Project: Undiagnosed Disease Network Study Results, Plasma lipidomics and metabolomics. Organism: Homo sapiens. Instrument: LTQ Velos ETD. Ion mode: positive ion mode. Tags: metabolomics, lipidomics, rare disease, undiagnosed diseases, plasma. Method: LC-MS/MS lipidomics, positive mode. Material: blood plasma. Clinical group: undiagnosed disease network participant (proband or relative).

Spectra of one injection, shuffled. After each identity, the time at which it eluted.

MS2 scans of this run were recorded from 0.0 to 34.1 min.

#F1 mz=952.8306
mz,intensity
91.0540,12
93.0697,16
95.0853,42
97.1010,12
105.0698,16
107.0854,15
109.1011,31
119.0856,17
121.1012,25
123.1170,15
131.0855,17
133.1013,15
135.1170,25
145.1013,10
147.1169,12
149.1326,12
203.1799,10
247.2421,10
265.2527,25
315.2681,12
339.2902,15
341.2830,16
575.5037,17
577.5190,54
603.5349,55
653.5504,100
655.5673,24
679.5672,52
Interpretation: Level 3: TG 58:6 | C61H106O6 | [M+NH4]+. Sum composition; the individual chains are not resolved. RT = 27.8 min.
Peak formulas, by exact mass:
- 91.0540 = C7H7+
- 93.0697 = C7H9+
- 95.0853 = C7H11+
- 97.1010 = C7H13+
- 105.0698 = C8H9+
- 107.0854 = C8H11+
- 109.1011 = C8H13+
- 119.0856 = C9H11+
- 121.1012 = C9H13+
- 123.1170 = C9H15+
- 131.0855 = C10H11+
- 133.1013 = C10H13+
- 135.1170 = C10H15+
- 145.1013 = C11H13+
- 147.1169 = C11H15+
- 149.1326 = C11H17+
- 203.1799 = C15H23+
- 247.2421 = C18H31+
- 265.2527 = C18H33O+
- 315.2681 = C22H35O+
- 339.2902 = C21H39O3+
- 341.2830 = C24H37O+
- 575.5037 = C37H67O4+
- 577.5190 = C37H69O4+
- 603.5349 = C39H71O4+
- 653.5504 = C43H73O4+
- 655.5673 = C43H75O4+
- 679.5672 = C45H75O4+

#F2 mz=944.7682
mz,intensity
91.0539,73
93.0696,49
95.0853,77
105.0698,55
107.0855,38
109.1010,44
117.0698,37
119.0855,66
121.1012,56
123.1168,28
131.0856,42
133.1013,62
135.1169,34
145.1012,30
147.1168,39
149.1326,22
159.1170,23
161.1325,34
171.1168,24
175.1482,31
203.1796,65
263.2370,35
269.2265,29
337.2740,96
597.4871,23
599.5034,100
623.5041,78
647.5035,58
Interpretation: Level 3: TG 58:10 | C61H98O6 | [M+NH4]+. Only the total of carbons and double bonds is known. RT = 26.4 min.
Peak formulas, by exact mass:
- 91.0539 = C7H7+
- 93.0696 = C7H9+
- 95.0853 = C7H11+
- 105.0698 = C8H9+
- 107.0855 = C8H11+
- 109.1010 = C8H13+
- 117.0698 = C9H9+
- 119.0855 = C9H11+
- 121.1012 = C9H13+
- 123.1168 = C9H15+
- 131.0856 = C10H11+
- 133.1013 = C10H13+
- 135.1169 = C10H15+
- 145.1012 = C11H13+
- 147.1168 = C11H15+
- 149.1326 = C11H17+
- 159.1170 = C12H15+
- 161.1325 = C12H17+
- 171.1168 = C13H15+
- 175.1482 = C13H19+
- 203.1796 = C15H23+
- 263.2370 = C18H31O+
- 269.2265 = C20H29+
- 337.2740 = C21H37O3+
- 597.4871 = C39H65O4+
- 599.5034 = C39H67O4+
- 623.5041 = C41H67O4+
- 647.5035 = C43H67O4+

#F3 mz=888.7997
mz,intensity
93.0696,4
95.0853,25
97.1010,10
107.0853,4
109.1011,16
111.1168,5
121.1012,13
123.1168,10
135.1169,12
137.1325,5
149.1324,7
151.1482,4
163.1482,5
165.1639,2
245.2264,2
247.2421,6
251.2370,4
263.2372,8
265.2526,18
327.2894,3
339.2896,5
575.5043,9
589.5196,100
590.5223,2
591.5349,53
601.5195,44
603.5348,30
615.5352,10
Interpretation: Lipid: TG 53:3 (C56H102O6, [M+NH4]+). RT = 27.8 min.
Peak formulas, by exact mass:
- 93.0696 = C7H9+
- 95.0853 = C7H11+
- 97.1010 = C7H13+
- 109.1011 = C8H13+
- 111.1168 = C8H15+
- 121.1012 = C9H13+
- 123.1168 = C9H15+
- 135.1169 = C10H15+
- 137.1325 = C10H17+
- 149.1324 = C11H17+
- 163.1482 = C12H19+
- 247.2421 = C18H31+
- 251.2370 = C17H31O+
- 263.2372 = C18H31O+
- 265.2526 = C18H33O+
- 339.2896 = C21H39O3+
- 575.5043 = C37H67O4+
- 589.5196 = C38H69O4+
- 591.5349 = C38H71O4+
- 601.5195 = C39H69O4+
- 603.5348 = C39H71O4+
- 615.5352 = C40H71O4+

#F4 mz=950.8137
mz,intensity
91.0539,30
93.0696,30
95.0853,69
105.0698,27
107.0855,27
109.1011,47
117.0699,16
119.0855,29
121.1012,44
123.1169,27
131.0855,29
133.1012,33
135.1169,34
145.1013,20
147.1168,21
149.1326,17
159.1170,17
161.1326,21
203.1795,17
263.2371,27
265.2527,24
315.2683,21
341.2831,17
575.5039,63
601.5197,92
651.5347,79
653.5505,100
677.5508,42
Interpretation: Lipid: TG 58:7 (C61H104O6, [M+NH4]+). RT = 27.4 min.
Peak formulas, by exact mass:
- 91.0539 = C7H7+
- 93.0696 = C7H9+
- 95.0853 = C7H11+
- 105.0698 = C8H9+
- 107.0855 = C8H11+
- 109.1011 = C8H13+
- 117.0699 = C9H9+
- 119.0855 = C9H11+
- 121.1012 = C9H13+
- 123.1169 = C9H15+
- 131.0855 = C10H11+
- 133.1012 = C10H13+
- 135.1169 = C10H15+
- 145.1013 = C11H13+
- 147.1168 = C11H15+
- 149.1326 = C11H17+
- 159.1170 = C12H15+
- 161.1326 = C12H17+
- 203.1795 = C15H23+
- 263.2371 = C18H31O+
- 265.2527 = C18H33O+
- 315.2683 = C22H35O+
- 341.2831 = C24H37O+
- 575.5039 = C37H67O4+
- 601.5197 = C39H69O4+
- 651.5347 = C43H71O4+
- 653.5505 = C43H73O4+
- 677.5508 = C45H73O4+

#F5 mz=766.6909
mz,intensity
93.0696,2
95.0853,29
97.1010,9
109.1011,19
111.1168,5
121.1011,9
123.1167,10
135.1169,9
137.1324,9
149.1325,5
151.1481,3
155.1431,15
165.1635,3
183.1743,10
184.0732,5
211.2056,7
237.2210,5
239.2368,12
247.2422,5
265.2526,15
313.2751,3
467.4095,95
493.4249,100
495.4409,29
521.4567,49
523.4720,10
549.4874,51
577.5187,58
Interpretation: triacylglycerol; TG 44:1; C47H88O6; [M+NH4]+. RT = 26.6 min.
Peak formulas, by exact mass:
- 95.0853 = C7H11+
- 97.1010 = C7H13+
- 109.1011 = C8H13+
- 111.1168 = C8H15+
- 121.1011 = C9H13+
- 123.1167 = C9H15+
- 135.1169 = C10H15+
- 137.1324 = C10H17+
- 149.1325 = C11H17+
- 155.1431 = C10H19O+
- 183.1743 = C12H23O+
- 211.2056 = C14H27O+
- 237.2210 = C16H29O+
- 239.2368 = C16H31O+
- 247.2422 = C18H31+
- 265.2526 = C18H33O+
- 467.4095 = C29H55O4+
- 493.4249 = C31H57O4+
- 495.4409 = C31H59O4+
- 521.4567 = C33H61O4+
- 523.4720 = C33H63O4+
- 549.4874 = C35H65O4+
- 577.5187 = C37H69O4+

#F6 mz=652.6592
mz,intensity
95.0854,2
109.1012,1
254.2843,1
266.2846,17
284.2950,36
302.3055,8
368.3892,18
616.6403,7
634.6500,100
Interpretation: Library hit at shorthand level: Cer 42:0;O2 | C42H85NO3 | [M+H]+. (ceramide). RT = 25.5 min.
Peak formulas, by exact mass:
- 95.0854 = C7H11+
- 109.1012 = C8H13+
- 254.2843 = C17H36N+
- 266.2846 = C18H36N+
- 284.2950 = C18H38NO+
- 302.3055 = C18H40NO2+
- 368.3892 = C24H50NO+
- 616.6403 = C42H82NO+ (loss of 2 H2O)
- 634.6500 = C42H84NO2+ (loss of H2O)

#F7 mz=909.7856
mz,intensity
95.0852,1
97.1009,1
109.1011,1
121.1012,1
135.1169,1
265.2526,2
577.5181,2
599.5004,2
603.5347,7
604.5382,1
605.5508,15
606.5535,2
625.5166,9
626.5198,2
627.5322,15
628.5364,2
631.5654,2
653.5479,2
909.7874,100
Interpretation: C57H106NaO6+; most likely C57H106O6 as [M+Na]+. No structure assigned. RT = 28.6 min.
Peak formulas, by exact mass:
- 95.0852 = C7H11+
- 97.1009 = C7H13+
- 109.1011 = C8H13+
- 265.2526 = C18H33O+
- 599.5004 = C37H68NaO4+
- 603.5347 = C39H71O4+
- 605.5508 = C39H73O4+
- 625.5166 = C39H70NaO4+
- 653.5479 = C41H74NaO4+
- 909.7874 = C57H106NaO6+ precursor

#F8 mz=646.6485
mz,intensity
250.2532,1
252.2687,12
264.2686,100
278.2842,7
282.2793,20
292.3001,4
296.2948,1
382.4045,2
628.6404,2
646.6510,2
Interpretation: [M+H-H2O]+ of Cer 18:1;O2/25:0, C43H85NO3 (rule-based lipid annotation). Double-bond positions are not determined. RT = 25.7 min.
Peak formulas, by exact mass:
- 252.2687 = C17H34N+
- 264.2686 = C18H34N+
- 278.2842 = C19H36N+
- 282.2793 = C18H36NO+
- 646.6510 = C43H84NO2+ precursor

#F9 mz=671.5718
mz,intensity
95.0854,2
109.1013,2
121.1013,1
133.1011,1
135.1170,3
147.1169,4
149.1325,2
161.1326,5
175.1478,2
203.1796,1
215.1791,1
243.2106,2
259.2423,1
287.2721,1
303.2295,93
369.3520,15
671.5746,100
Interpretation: Tentative: CE 18:2 (C45H76O2, [M+Na]+). Double-bond position and branching are not determined. RT = 28.3 min.
Peak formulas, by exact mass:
- 121.1013 = C9H13+
- 161.1326 = C12H17+
- 259.2423 = C19H31+
- 303.2295 = C18H32NaO2+
- 369.3520 = C27H45+
- 671.5746 = C45H76NaO2+ precursor

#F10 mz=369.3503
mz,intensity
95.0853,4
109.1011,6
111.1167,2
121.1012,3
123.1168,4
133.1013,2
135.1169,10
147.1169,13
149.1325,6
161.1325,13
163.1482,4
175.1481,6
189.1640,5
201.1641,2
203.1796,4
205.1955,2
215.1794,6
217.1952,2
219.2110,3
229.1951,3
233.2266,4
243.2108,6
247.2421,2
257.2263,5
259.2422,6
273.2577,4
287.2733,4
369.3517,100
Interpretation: The ion is C27H45+. Likely class: Steroids and steroid derivatives. RT = 25.3 min.
Peak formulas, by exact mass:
- 95.0853 = C7H11+
- 109.1011 = C8H13+
- 111.1167 = C8H15+
- 121.1012 = C9H13+
- 123.1168 = C9H15+
- 133.1013 = C10H13+
- 135.1169 = C10H15+
- 147.1169 = C11H15+
- 149.1325 = C11H17+
- 161.1325 = C12H17+
- 163.1482 = C12H19+
- 175.1481 = C13H19+
- 189.1640 = C14H21+
- 201.1641 = C15H21+
- 203.1796 = C15H23+
- 205.1955 = C15H25+
- 215.1794 = C16H23+
- 217.1952 = C16H25+
- 219.2110 = C16H27+
- 229.1951 = C17H25+
- 233.2266 = C17H29+
- 243.2108 = C18H27+
- 247.2421 = C18H31+
- 257.2263 = C19H29+
- 259.2422 = C19H31+
- 273.2577 = C20H33+ (loss of C7H12)
- 287.2733 = C21H35+ (loss of C6H10)
- 369.3517 = C27H45+ precursor

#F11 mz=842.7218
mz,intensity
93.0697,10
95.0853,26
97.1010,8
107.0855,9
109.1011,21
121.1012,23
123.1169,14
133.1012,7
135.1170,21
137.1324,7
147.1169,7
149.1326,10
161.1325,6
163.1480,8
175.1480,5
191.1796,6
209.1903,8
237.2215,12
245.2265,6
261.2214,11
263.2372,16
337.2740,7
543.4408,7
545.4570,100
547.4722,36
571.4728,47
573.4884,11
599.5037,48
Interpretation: [M+NH4]+ of TG 50:5, C53H92O6 (rule-based lipid annotation). RT = 26.2 min.
Peak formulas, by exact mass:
- 93.0697 = C7H9+
- 95.0853 = C7H11+
- 97.1010 = C7H13+
- 107.0855 = C8H11+
- 109.1011 = C8H13+
- 121.1012 = C9H13+
- 123.1169 = C9H15+
- 133.1012 = C10H13+
- 135.1170 = C10H15+
- 137.1324 = C10H17+
- 147.1169 = C11H15+
- 149.1326 = C11H17+
- 161.1325 = C12H17+
- 163.1480 = C12H19+
- 175.1480 = C13H19+
- 191.1796 = C14H23+
- 209.1903 = C14H25O+
- 237.2215 = C16H29O+
- 245.2265 = C18H29+
- 261.2214 = C18H29O+
- 263.2372 = C18H31O+
- 337.2740 = C21H37O3+
- 543.4408 = C35H59O4+
- 545.4570 = C35H61O4+
- 547.4722 = C35H63O4+
- 571.4728 = C37H63O4+
- 573.4884 = C37H65O4+
- 599.5037 = C39H67O4+

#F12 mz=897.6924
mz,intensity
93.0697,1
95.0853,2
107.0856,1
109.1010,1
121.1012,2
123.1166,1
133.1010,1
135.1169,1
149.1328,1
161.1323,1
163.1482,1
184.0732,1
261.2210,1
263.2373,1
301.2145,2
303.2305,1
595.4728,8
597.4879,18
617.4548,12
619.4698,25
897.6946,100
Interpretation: C57H94NaO6+; most likely C57H94O6 as [M+Na]+. No structure assigned. RT = 25.9 min.
Peak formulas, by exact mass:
- 93.0697 = C7H9+
- 95.0853 = C7H11+
- 109.1010 = C8H13+
- 121.1012 = C9H13+
- 135.1169 = C10H15+
- 261.2210 = C18H29O+
- 263.2373 = C18H31O+
- 301.2145 = C18H30NaO2+
- 595.4728 = C39H63O4+
- 597.4879 = C39H65O4+
- 897.6946 = C57H94NaO6+ precursor

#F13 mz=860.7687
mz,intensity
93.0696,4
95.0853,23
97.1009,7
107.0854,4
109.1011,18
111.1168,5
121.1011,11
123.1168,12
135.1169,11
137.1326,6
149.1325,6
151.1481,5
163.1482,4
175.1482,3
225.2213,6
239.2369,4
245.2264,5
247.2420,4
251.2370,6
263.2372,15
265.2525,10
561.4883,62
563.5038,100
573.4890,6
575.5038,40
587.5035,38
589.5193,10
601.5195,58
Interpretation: Level 3: TG 51:3 | C54H98O6 | [M+NH4]+. RT = 27.4 min.
Peak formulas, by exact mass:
- 93.0696 = C7H9+
- 95.0853 = C7H11+
- 97.1009 = C7H13+
- 109.1011 = C8H13+
- 111.1168 = C8H15+
- 121.1011 = C9H13+
- 123.1168 = C9H15+
- 135.1169 = C10H15+
- 137.1326 = C10H17+
- 149.1325 = C11H17+
- 151.1481 = C11H19+
- 163.1482 = C12H19+
- 225.2213 = C15H29O+
- 239.2369 = C16H31O+
- 245.2264 = C18H29+
- 247.2420 = C18H31+
- 251.2370 = C17H31O+
- 263.2372 = C18H31O+
- 265.2525 = C18H33O+
- 561.4883 = C36H65O4+
- 563.5038 = C36H67O4+
- 573.4890 = C37H65O4+
- 575.5038 = C37H67O4+
- 587.5035 = C38H67O4+
- 589.5193 = C38H69O4+
- 601.5195 = C39H69O4+

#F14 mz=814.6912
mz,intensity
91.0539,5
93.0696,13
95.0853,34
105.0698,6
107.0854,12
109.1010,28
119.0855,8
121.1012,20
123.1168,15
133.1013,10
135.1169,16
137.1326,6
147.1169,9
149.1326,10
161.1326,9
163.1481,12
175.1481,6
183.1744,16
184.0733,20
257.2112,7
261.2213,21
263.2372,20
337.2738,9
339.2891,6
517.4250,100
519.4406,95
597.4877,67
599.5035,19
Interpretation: triacylglycerol; TG 48:5; C51H88O6; [M+NH4]+. Only the total of carbons and double bonds is known. RT = 25.6 min.
Peak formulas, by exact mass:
- 91.0539 = C7H7+
- 93.0696 = C7H9+
- 95.0853 = C7H11+
- 105.0698 = C8H9+
- 107.0854 = C8H11+
- 109.1010 = C8H13+
- 119.0855 = C9H11+
- 121.1012 = C9H13+
- 123.1168 = C9H15+
- 133.1013 = C10H13+
- 135.1169 = C10H15+
- 137.1326 = C10H17+
- 147.1169 = C11H15+
- 149.1326 = C11H17+
- 161.1326 = C12H17+
- 163.1481 = C12H19+
- 175.1481 = C13H19+
- 183.1744 = C12H23O+
- 257.2112 = C15H29O3+
- 261.2213 = C18H29O+
- 263.2372 = C18H31O+
- 337.2738 = C21H37O3+
- 339.2891 = C21H39O3+
- 517.4250 = C33H57O4+
- 519.4406 = C33H59O4+
- 597.4877 = C39H65O4+
- 599.5035 = C39H67O4+

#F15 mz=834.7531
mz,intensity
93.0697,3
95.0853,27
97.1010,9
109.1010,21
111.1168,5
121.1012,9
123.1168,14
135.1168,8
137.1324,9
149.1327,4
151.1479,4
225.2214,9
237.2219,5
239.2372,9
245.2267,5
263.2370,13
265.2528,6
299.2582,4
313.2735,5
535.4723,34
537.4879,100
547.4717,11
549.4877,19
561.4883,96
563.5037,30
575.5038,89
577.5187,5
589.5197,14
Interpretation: [M+NH4]+ of TG 49:2, C52H96O6 (rule-based lipid annotation). RT = 27.4 min.
Peak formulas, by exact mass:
- 95.0853 = C7H11+
- 97.1010 = C7H13+
- 109.1010 = C8H13+
- 111.1168 = C8H15+
- 121.1012 = C9H13+
- 123.1168 = C9H15+
- 135.1168 = C10H15+
- 137.1324 = C10H17+
- 149.1327 = C11H17+
- 225.2214 = C15H29O+
- 237.2219 = C16H29O+
- 239.2372 = C16H31O+
- 245.2267 = C18H29+
- 263.2370 = C18H31O+
- 265.2528 = C18H33O+
- 313.2735 = C19H37O3+
- 535.4723 = C34H63O4+
- 537.4879 = C34H65O4+
- 547.4717 = C35H63O4+
- 549.4877 = C35H65O4+
- 561.4883 = C36H65O4+
- 563.5037 = C36H67O4+
- 575.5038 = C37H67O4+
- 577.5187 = C37H69O4+
- 589.5197 = C38H69O4+

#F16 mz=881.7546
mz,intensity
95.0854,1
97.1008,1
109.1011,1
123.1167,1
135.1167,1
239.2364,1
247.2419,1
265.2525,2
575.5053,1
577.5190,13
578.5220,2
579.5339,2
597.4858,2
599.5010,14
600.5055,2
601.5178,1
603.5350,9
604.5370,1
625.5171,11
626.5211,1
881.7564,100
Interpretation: C55H102NaO6+; most likely C55H102O6 as [M+Na]+. No structure assigned. RT = 28.1 min.
Peak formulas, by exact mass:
- 95.0854 = C7H11+
- 109.1011 = C8H13+
- 239.2364 = C16H31O+
- 265.2525 = C18H33O+
- 575.5053 = C37H67O4+
- 577.5190 = C37H69O4+
- 597.4858 = C37H66NaO4+
- 599.5010 = C37H68NaO4+
- 603.5350 = C39H71O4+
- 625.5171 = C39H70NaO4+
- 881.7564 = C55H102NaO6+ precursor

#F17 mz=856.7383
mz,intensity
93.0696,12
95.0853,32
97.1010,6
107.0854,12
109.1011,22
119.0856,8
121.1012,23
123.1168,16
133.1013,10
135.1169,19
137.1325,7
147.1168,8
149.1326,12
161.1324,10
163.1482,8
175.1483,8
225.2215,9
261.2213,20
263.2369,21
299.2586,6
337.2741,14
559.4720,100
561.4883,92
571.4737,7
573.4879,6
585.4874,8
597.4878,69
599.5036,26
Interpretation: Level 3: TG 51:5 | C54H94O6 | [M+NH4]+. RT = 26.5 min.
Peak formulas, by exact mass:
- 93.0696 = C7H9+
- 95.0853 = C7H11+
- 97.1010 = C7H13+
- 107.0854 = C8H11+
- 109.1011 = C8H13+
- 119.0856 = C9H11+
- 121.1012 = C9H13+
- 123.1168 = C9H15+
- 133.1013 = C10H13+
- 135.1169 = C10H15+
- 137.1325 = C10H17+
- 147.1168 = C11H15+
- 149.1326 = C11H17+
- 161.1324 = C12H17+
- 163.1482 = C12H19+
- 175.1483 = C13H19+
- 225.2215 = C15H29O+
- 261.2213 = C18H29O+
- 263.2369 = C18H31O+
- 299.2586 = C18H35O3+
- 337.2741 = C21H37O3+
- 559.4720 = C36H63O4+
- 561.4883 = C36H65O4+
- 571.4737 = C37H63O4+
- 573.4879 = C37H65O4+
- 585.4874 = C38H65O4+
- 597.4878 = C39H65O4+
- 599.5036 = C39H67O4+

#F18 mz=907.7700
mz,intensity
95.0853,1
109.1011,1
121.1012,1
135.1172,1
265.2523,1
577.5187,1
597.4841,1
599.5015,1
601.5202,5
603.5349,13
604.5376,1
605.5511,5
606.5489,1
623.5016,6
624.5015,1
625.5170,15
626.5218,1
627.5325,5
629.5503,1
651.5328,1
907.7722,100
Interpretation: C57H104NaO6+; most likely C57H104O6 as [M+Na]+. No structure assigned. Likely class: Glycerolipids. RT = 28.1 min.
Peak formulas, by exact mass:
- 95.0853 = C7H11+
- 109.1011 = C8H13+
- 121.1012 = C9H13+
- 135.1172 = C10H15+
- 265.2523 = C18H33O+
- 597.4841 = C37H66NaO4+
- 601.5202 = C39H69O4+
- 603.5349 = C39H71O4+
- 605.5511 = C39H73O4+
- 623.5016 = C39H68NaO4+
- 629.5503 = C41H73O4+
- 651.5328 = C41H72NaO4+
- 907.7722 = C57H104NaO6+ precursor

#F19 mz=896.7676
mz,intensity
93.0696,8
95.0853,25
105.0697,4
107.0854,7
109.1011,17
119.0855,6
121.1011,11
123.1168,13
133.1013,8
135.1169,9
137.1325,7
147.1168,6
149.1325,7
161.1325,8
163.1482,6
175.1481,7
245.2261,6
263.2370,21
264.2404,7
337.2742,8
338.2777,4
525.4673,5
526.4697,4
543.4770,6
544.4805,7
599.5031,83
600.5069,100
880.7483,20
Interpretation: Level 3: TG 54:6 | C57H98O6 | [M+NH4]+. Only the total of carbons and double bonds is known. RT = 26.7 min.
Peak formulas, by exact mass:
- 93.0696 = C7H9+
- 95.0853 = C7H11+
- 105.0697 = C8H9+
- 107.0854 = C8H11+
- 109.1011 = C8H13+
- 119.0855 = C9H11+
- 121.1011 = C9H13+
- 123.1168 = C9H15+
- 133.1013 = C10H13+
- 135.1169 = C10H15+
- 137.1325 = C10H17+
- 147.1168 = C11H15+
- 149.1325 = C11H17+
- 161.1325 = C12H17+
- 163.1482 = C12H19+
- 175.1481 = C13H19+
- 245.2261 = C18H29+
- 263.2370 = C18H31O+
- 337.2742 = C21H37O3+
- 525.4673 = C36H61O2+
- 543.4770 = C36H63O3+
- 599.5031 = C39H67O4+
- 880.7483 = C57H100O6+•

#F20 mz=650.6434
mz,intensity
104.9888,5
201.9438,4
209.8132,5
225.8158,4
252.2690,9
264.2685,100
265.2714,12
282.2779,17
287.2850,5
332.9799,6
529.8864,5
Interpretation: [M+H]+ of Cer 18:1;O2/24:0, C42H83NO3 (rule-based lipid annotation). Double-bond positions are not determined. RT = 25.2 min.
Peak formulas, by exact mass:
- 252.2690 = C17H34N+
- 264.2685 = C18H34N+

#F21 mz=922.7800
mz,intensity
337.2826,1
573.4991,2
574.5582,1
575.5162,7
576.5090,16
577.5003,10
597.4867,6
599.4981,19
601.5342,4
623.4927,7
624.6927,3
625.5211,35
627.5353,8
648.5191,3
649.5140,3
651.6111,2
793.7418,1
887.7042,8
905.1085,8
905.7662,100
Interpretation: triacylglycerol; TG 56:7; C59H100O6; [M+NH4]+. Only the total of carbons and double bonds is known. RT = 26.9 min.
Peak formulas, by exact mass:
- 576.5090 = C37H68O4+•
- 597.4867 = C39H65O4+
- 601.5342 = C43H69O+
- 625.5211 = C41H69O4+
- 627.5353 = C41H71O4+
